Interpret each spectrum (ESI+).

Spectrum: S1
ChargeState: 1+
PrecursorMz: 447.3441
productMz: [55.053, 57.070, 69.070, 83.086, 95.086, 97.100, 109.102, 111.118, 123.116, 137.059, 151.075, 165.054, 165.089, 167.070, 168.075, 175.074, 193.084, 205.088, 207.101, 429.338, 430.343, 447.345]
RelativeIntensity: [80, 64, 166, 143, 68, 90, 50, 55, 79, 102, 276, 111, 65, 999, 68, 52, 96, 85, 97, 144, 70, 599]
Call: Composition C28H47O4+; not identified further. (p = 0.91). RT 11.6 min.
Assigned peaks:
- 447.345: C28H47O4+ (precursor)
- 207.101: C12H15O3+
- 175.074: C11H11O2+
- 167.070: C9H11O3+
- 165.054: C9H9O3+
- 151.075: C9H11O2+
- 137.059: C8H9O2+
- 97.100: C7H13+
- 95.086: C7H11+
- 83.086: C6H11+
- 69.070: C5H9+
- 57.070: C4H9+
- 55.053: C4H7+

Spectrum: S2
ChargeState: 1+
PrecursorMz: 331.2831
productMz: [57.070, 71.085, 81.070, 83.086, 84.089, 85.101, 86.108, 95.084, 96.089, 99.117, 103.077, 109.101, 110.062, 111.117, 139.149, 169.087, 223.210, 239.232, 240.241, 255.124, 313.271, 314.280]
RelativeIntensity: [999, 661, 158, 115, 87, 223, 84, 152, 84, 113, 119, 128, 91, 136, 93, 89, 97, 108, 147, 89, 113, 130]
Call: Level 3: C19H38O4 | [M+H]+ | MG 16:0 or isomer. RT 12.3 min.
Assigned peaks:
- 111.117: C8H15+
- 109.101: C8H13+
- 99.117: C7H15+
- 85.101: C6H13+
- 83.086: C6H11+
- 81.070: C6H9+
- 71.085: C5H11+
- 57.070: C4H9+

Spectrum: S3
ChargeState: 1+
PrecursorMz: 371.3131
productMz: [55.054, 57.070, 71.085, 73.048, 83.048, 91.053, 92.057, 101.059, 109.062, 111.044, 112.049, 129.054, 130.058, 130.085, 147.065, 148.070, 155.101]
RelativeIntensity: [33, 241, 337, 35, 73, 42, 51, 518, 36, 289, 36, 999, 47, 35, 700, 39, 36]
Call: Tentative: Di(2-ethylhexyl) adipate (C22H42O4, [M+H]+), CCCCC(CC)COC(=O)CCCCC(=O)OCC(CC)CCCC, or a close isomer. RT 14.2 min.
Assigned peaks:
- 147.065: C6H11O4+
- 129.054: C6H9O3+
- 111.044: C6H7O2+
- 101.059: C5H9O2+
- 83.048: C5H7O+
- 71.085: C5H11+
- 57.070: C4H9+
- 55.054: C4H7+

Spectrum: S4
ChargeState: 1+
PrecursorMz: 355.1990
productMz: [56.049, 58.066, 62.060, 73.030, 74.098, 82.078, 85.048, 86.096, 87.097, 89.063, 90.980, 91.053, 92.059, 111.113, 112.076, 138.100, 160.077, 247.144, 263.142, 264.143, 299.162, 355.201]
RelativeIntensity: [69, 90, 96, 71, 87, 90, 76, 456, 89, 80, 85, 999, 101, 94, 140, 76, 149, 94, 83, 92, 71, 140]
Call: Composition C21H27N2O3+; not identified further. (p = 0.91). RT 13.2 min.
Assigned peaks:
- 355.201: C21H27N2O3+ (precursor)
- 263.142: C19H19O+ loss of C2H8N2O2
- 247.144: C14H19N2O2+
- 112.076: C6H10NO+
- 91.053: C7H7+
- 86.096: C5H12N+
- 62.060: C2H8NO+
- 56.049: C3H6N+

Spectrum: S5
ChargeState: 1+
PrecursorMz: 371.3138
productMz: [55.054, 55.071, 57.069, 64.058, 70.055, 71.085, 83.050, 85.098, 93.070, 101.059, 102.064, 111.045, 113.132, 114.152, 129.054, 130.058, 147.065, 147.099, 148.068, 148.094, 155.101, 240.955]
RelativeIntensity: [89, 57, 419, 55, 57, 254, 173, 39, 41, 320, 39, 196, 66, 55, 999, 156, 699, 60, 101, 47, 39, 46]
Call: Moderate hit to Di(2-ethylhexyl) adipate, CCCCC(CC)COC(=O)CCCCC(=O)OCC(CC)CCCC; C22H42O4 as [M+H]+. The formula is firmer than the structure. RT 14.2 min.
Assigned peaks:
- 147.065: C6H11O4+
- 129.054: C6H9O3+
- 111.045: C6H7O2+
- 101.059: C5H9O2+
- 71.085: C5H11+
- 57.069: C4H9+
- 55.054: C4H7+

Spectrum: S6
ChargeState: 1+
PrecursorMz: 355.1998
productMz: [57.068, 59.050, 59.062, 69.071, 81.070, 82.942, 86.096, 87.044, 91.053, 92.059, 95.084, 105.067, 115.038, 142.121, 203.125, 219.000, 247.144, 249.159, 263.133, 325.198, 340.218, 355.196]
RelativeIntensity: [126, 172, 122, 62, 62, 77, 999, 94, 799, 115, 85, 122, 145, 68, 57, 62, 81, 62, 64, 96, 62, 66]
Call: Composition C21H27N2O3+; not identified further. (p = 0.97). RT 14.3 min.
Assigned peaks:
- 249.159: C14H21N2O2+
- 247.144: C14H19N2O2+
- 115.038: C5H7O3+
- 105.067: C3H9N2O2+
- 95.084: C7H11+
- 91.053: C7H7+
- 87.044: C4H7O2+
- 86.096: C5H12N+
- 81.070: C6H9+
- 59.050: C3H7O+

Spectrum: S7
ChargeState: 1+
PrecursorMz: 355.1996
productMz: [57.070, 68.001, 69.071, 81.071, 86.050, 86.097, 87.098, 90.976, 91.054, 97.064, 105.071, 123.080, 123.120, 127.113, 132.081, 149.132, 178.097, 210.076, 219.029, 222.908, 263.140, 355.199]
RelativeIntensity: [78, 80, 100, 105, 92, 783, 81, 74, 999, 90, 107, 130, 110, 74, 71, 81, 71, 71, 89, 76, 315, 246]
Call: Composition C21H27N2O3+; not identified further. (p = 0.99). RT 13.5 min.
Assigned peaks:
- 355.199: C21H27N2O3+ (precursor)
- 149.132: C11H17+
- 132.081: C9H10N+
- 123.080: C8H11O+
- 97.064: C6H9O+
- 91.054: C7H7+
- 86.097: C5H12N+
- 81.071: C6H9+
- 57.070: C4H9+

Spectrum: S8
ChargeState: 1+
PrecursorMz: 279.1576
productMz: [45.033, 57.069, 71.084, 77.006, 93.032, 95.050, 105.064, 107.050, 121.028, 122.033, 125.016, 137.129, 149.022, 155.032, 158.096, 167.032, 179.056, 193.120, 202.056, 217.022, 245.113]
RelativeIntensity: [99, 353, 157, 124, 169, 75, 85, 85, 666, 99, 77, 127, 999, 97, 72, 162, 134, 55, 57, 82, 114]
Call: Ion C16H23O4+, likely [M+H]+ of C16H22O4; structure open. (p = 0.93). RT 14.0 min.
Structure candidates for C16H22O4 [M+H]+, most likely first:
- Octyl hydrogen phthalate, CCCCCCCCOC(=O)c1ccccc1C(=O)O (0.19)
- Diisobutyl phthalate, CC(C)COC(=O)c1ccccc1C(=O)OCC(C)C (0.09)
- Dibutyl phthalate, CCCCOC(=O)c1ccccc1C(=O)OCCCC (0.05)
- other (0.67)
Assigned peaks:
- 149.022: C8H5O3+
- 121.028: C7H5O2+
- 57.069: C4H9+
- 45.033: C2H5O+

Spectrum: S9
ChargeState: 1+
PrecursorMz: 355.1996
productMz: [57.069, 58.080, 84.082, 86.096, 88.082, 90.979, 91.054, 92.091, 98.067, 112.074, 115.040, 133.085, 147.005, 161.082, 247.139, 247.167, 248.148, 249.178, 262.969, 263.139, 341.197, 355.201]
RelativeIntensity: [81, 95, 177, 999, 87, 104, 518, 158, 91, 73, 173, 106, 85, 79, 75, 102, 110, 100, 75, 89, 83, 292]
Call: Composition C21H27N2O3+; not identified further. (p = 0.91). RT 14.4 min.
Assigned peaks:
- 355.201: C21H27N2O3+ (precursor)
- 263.139: C14H19N2O3+ loss of C7H8
- 115.040: C5H7O3+
- 91.054: C7H7+
- 86.096: C5H12N+
- 57.069: C4H9+

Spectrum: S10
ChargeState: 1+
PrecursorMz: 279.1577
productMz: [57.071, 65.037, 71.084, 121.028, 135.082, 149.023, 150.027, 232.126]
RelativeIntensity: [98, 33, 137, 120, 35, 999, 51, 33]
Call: Ion C16H23O4+, likely [M+H]+ of C16H22O4; structure open. (p = 0.94). RT 14.1 min.
Assigned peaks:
- 149.023: C8H5O3+
- 121.028: C7H5O2+

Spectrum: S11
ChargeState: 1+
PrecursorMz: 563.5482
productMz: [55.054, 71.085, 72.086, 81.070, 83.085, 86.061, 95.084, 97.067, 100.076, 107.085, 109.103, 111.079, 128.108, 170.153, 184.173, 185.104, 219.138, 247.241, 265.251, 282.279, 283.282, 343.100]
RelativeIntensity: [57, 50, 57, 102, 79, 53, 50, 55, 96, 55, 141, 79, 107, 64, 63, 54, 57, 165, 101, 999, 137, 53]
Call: Composition C36H71N2O2+; not identified further. (p = 1.00). RT 12.5 min.
Assigned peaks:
- 282.279: C18H36NO+
- 265.251: C18H33O+
- 247.241: C18H31+
- 219.138: C14H19O2+
- 170.153: C10H20NO+
- 107.085: C8H11+
- 100.076: C5H10NO+
- 83.085: C6H11+
- 81.070: C6H9+
- 71.085: C5H11+
- 55.054: C4H7+

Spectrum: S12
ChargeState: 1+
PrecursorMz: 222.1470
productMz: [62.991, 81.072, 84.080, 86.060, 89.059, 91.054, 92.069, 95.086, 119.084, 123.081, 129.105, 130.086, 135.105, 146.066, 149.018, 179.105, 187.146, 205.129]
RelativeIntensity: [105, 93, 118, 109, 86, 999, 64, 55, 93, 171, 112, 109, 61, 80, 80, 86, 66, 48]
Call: Composition C13H20NO2+; not identified further. (p = 0.98). RT 13.7 min.
Assigned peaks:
- 179.105: C11H15O2+ loss of C2H5N
- 130.086: C6H12NO2+ loss of C7H8
- 123.081: C8H11O+ loss of C5H9NO
- 95.086: C7H11+
- 91.054: C7H7+
- 86.060: C4H8NO+
- 84.080: C5H10N+

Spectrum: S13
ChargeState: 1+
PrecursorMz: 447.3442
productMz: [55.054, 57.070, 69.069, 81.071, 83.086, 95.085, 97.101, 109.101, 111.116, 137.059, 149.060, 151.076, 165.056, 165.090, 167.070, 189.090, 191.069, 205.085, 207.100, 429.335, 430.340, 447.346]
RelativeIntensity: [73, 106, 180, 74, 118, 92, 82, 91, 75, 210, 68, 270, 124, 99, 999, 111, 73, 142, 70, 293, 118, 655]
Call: Composition C28H47O4+; not identified further. (p = 0.91). RT 11.6 min.
Assigned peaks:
- 447.346: C28H47O4+ (precursor)
- 429.335: C28H45O3+ loss of H2O
- 207.100: C12H15O3+
- 205.085: C12H13O3+
- 189.090: C12H13O2+
- 167.070: C9H11O3+
- 165.090: C10H13O2+
- 151.076: C9H11O2+
- 137.059: C8H9O2+
- 111.116: C8H15+
- 109.101: C8H13+
- 97.101: C7H13+
- 95.085: C7H11+
- 83.086: C6H11+
- 69.069: C5H9+
- 57.070: C4H9+
- 55.054: C4H7+

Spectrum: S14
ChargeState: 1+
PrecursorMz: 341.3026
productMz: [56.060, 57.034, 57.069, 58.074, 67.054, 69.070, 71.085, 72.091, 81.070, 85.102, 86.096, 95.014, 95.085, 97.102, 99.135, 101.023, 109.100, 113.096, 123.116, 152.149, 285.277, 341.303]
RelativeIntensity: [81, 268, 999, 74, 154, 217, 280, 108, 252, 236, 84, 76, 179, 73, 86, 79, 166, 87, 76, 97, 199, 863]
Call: Composition C21H41O3+; not identified further. (p = 1.00). RT 13.6 min.
Assigned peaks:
- 341.303: C21H41O3+ (precursor)
- 285.277: C18H37O2+ loss of C3H4O
- 123.116: C9H15+
- 113.096: C7H13O+
- 101.023: C4H5O3+
- 95.085: C7H11+
- 85.102: C6H13+
- 81.070: C6H9+
- 71.085: C5H11+
- 69.070: C5H9+
- 67.054: C5H7+
- 57.069: C4H9+
- 57.034: C3H5O+

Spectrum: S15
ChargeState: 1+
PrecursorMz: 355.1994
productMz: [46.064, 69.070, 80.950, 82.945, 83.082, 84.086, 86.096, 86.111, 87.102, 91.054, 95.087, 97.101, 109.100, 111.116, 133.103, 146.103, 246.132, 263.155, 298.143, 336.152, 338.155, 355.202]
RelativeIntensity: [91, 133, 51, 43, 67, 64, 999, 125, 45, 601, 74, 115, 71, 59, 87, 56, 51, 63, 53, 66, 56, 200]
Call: Composition C21H27N2O3+; not identified further. (p = 0.98). RT 13.2 min.
Assigned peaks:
- 355.202: C21H27N2O3+ (precursor)
- 298.143: C18H20NO3+ loss of C3H7N
- 263.155: C18H19N2+ loss of C3H8O3
- 111.116: C8H15+
- 109.100: C8H13+
- 97.101: C7H13+
- 91.054: C7H7+
- 86.096: C5H12N+
- 69.070: C5H9+
- 46.064: C2H8N+

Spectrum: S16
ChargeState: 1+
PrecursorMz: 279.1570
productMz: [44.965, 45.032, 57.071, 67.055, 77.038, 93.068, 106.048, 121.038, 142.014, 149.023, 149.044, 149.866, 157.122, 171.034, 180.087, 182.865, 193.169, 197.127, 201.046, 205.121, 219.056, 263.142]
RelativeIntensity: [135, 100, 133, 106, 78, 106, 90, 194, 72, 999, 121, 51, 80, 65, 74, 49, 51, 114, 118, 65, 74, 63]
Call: Composition C16H23O4+; not identified further. Class: Benzene and substituted derivatives. (p = 0.99). RT 14.0 min.
Structure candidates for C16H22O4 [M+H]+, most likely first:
- Dibutyl phthalate, CCCCOC(=O)c1ccccc1C(=O)OCCCC (0.26)
- Diisobutyl phthalate, CC(C)COC(=O)c1ccccc1C(=O)OCC(C)C (0.07)
- Octyl hydrogen phthalate, CCCCCCCCOC(=O)c1ccccc1C(=O)O (0.05)
- 2-Methyl butyl propyl phthalate, CCCOC(=O)c1ccccc1C(=O)OCC(C)CC (0.03)
- other (0.59)
Assigned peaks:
- 157.122: C9H17O2+
- 149.023: C8H5O3+
- 77.038: C6H5+
- 67.055: C5H7+
- 45.032: C2H5O+

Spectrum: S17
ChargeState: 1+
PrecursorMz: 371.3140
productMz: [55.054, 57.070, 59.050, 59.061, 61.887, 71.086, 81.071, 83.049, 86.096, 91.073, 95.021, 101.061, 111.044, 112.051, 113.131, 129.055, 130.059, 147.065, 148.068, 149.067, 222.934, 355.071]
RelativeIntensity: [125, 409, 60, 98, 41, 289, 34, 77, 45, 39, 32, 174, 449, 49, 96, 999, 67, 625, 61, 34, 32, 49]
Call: Formula C22H42O4, ion [M+H]+. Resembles Di(2-ethylhexyl) adipate (CCCCC(CC)COC(=O)CCCCC(=O)OCC(CC)CCCC) but not peak for peak; possibly an isomer. RT 14.2 min.
Assigned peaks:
- 147.065: C6H11O4+
- 129.055: C6H9O3+
- 111.044: C6H7O2+
- 83.049: C5H7O+
- 71.086: C5H11+
- 57.070: C4H9+
- 55.054: C4H7+

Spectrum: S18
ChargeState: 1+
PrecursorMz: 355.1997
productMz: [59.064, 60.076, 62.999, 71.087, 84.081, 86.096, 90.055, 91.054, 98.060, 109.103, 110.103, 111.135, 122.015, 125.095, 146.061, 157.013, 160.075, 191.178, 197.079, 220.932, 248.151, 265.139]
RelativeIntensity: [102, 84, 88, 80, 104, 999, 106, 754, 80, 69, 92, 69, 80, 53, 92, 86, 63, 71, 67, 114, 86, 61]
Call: Composition C21H27N2O3+; not identified further. (p = 0.98). RT 13.3 min.
Assigned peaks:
- 191.178: C14H23+
- 160.075: C10H10NO+
- 125.095: C8H13O+
- 98.060: C5H8NO+
- 91.054: C7H7+
- 90.055: C3H8NO2+
- 86.096: C5H12N+
- 84.081: C5H10N+

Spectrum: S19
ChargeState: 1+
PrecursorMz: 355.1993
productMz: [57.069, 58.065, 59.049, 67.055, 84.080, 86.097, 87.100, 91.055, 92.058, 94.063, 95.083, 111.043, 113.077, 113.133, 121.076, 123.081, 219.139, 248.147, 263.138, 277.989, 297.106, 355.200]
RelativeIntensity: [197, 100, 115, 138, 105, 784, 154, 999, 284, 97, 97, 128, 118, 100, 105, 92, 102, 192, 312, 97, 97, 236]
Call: Composition C21H27N2O3+; not identified further. (p = 0.91). RT 14.5 min.
Assigned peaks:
- 355.200: C21H27N2O3+ (precursor)
- 263.138: C14H19N2O3+ loss of C7H8
- 123.081: C8H11O+
- 121.076: C7H9N2+
- 111.043: C6H7O2+
- 91.055: C7H7+
- 86.097: C5H12N+
- 84.080: C5H10N+
- 67.055: C5H7+
- 59.049: C3H7O+
- 58.065: C3H8N+
- 57.069: C4H9+

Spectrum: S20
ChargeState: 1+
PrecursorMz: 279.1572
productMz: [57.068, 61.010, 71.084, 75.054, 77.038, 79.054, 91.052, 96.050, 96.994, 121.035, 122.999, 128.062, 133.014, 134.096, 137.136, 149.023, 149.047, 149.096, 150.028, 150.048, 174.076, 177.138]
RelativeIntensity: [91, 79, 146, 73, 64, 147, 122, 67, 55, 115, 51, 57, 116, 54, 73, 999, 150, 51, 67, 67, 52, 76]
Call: Ion C16H23O4+, likely [M+H]+ of C16H22O4; structure open. (p = 0.90). RT 14.0 min.
Structure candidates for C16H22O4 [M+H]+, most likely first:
- Octyl hydrogen phthalate, CCCCCCCCOC(=O)c1ccccc1C(=O)O (0.22)
- Dibutyl phthalate, CCCCOC(=O)c1ccccc1C(=O)OCCCC (0.06)
- MEHP, CCCCC(CC)COC(=O)c1ccccc1C(=O)O (0.05)
- other (0.67)
Assigned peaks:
- 149.096: C10H13O+
- 149.023: C8H5O3+
- 79.054: C6H7+
- 77.038: C6H5+

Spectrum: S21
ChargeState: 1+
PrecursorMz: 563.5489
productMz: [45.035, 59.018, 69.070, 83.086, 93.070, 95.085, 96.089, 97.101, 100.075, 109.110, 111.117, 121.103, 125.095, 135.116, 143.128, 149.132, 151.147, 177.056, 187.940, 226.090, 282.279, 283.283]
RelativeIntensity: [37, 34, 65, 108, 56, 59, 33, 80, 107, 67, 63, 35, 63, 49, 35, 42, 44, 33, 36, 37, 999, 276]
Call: Composition C36H71N2O2+; not identified further. (p = 1.00). RT 12.6 min.
Assigned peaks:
- 282.279: C18H36NO+
- 151.147: C11H19+
- 149.132: C11H17+
- 135.116: C10H15+
- 125.095: C8H13O+
- 111.117: C8H15+
- 100.075: C5H10NO+
- 97.101: C7H13+
- 95.085: C7H11+
- 93.070: C7H9+
- 83.086: C6H11+
- 69.070: C5H9+

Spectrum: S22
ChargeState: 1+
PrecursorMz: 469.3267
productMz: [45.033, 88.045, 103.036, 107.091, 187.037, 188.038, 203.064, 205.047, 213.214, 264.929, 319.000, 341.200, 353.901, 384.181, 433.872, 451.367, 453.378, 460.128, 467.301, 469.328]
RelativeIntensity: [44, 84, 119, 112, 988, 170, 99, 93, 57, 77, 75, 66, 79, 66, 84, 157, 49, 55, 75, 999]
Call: Composition C28H46NaO4+; not identified further. Another ion of the same compound would help confirm this. (p = 0.91). RT 11.6 min.
Assigned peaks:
- 469.328: C28H46NaO4+ (precursor)
- 205.047: C9H10NaO4+
- 187.037: C9H8NaO3+
- 45.033: C2H5O+

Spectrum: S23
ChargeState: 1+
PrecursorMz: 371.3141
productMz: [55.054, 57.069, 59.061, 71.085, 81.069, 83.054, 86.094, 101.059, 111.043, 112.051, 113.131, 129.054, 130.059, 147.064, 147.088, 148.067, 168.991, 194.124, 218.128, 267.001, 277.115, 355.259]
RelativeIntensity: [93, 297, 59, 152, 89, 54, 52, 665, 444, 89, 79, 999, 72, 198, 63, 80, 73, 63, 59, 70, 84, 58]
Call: [M+H]+ of C22H42O4. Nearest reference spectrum Di(2-ethylhexyl) adipate, CCCCC(CC)COC(=O)CCCCC(=O)OCC(CC)CCCC; the fit is partial, so an isomer is as likely. RT 14.1 min.
Assigned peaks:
- 147.064: C6H11O4+
- 129.054: C6H9O3+
- 111.043: C6H7O2+
- 101.059: C5H9O2+
- 71.085: C5H11+
- 57.069: C4H9+
- 55.054: C4H7+

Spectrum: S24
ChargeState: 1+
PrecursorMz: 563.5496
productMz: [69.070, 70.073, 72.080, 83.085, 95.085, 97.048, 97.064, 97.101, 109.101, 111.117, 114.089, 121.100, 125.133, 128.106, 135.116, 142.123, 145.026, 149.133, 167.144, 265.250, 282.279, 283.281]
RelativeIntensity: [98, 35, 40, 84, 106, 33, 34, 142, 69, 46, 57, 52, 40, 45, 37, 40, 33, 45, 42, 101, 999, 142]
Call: Composition C36H71N2O2+; not identified further. (p = 1.00). RT 12.5 min.
Assigned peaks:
- 282.279: C18H36NO+
- 142.123: C8H16NO+
- 121.100: C9H13+
- 111.117: C8H15+
- 109.101: C8H13+
- 97.101: C7H13+
- 95.085: C7H11+
- 83.085: C6H11+
- 72.080: C4H10N+
- 69.070: C5H9+

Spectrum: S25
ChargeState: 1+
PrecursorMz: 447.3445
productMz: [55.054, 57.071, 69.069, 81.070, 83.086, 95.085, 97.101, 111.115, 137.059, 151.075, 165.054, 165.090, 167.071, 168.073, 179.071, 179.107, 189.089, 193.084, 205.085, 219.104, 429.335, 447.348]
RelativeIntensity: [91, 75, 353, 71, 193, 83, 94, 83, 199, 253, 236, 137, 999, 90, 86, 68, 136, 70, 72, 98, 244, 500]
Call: Composition C28H47O4+; not identified further. (p = 0.91). RT 11.6 min.
Assigned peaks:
- 447.348: C28H47O4+ (precursor)
- 429.335: C28H45O3+ loss of H2O
- 205.085: C12H13O3+
- 179.107: C11H15O2+
- 179.071: C10H11O3+
- 167.071: C9H11O3+
- 165.090: C10H13O2+
- 165.054: C9H9O3+
- 151.075: C9H11O2+
- 137.059: C8H9O2+
- 97.101: C7H13+
- 95.085: C7H11+
- 83.086: C6H11+
- 81.070: C6H9+
- 69.069: C5H9+
- 55.054: C4H7+

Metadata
Organism: Nepenthes x ventrata
MS platform: Bruker Daltonics maXis series
Sample metadata: extract: non-polar (MTBE); method: diluted 1:10 injection, positive mode; material: leaf blade; time: 0 h; treatment: untreated (no prey)
Data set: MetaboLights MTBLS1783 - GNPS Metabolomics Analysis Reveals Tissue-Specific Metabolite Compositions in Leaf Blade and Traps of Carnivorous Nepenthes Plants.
